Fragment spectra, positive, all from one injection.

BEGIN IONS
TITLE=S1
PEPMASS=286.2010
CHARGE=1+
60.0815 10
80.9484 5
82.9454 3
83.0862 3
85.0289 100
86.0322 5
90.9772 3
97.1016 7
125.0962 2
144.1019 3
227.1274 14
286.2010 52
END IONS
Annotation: Lipid: CAR 8:1 (C15H27NO4, [M+H]+). tR 3.1 min.

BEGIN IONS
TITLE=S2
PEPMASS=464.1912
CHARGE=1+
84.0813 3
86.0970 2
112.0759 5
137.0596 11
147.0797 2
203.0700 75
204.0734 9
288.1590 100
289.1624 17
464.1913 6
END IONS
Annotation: Ion C23H30NO9+, likely [M+H]+ of C23H29NO9; structure open. Class: Organooxygen compounds. tR 3.3 min.
Candidates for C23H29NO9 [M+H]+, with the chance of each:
  COc1cc(C=CC=CC(=O)N2CCCCC2)ccc1OC1OC(C(=O)O)C(O)C(O)C1O (in silico) 0.21
  COc1ccc(C=CC=CC(=O)N2CCCCC2)cc1OC1OC(C(=O)O)C(O)C(O)C1O (in silico) 0.03
  none of these 0.76

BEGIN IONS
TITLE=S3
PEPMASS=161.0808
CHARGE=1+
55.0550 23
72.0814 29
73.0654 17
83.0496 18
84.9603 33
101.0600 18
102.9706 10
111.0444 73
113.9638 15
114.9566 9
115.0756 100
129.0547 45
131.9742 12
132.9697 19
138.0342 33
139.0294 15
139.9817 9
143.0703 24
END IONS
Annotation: Ion formula C7H13O4+; adduct and structure open. May be an in-source fragment. tR 3.2 min.

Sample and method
Species: Homo sapiens
Acquired on: Q Exactive
Material: blood plasma
Study: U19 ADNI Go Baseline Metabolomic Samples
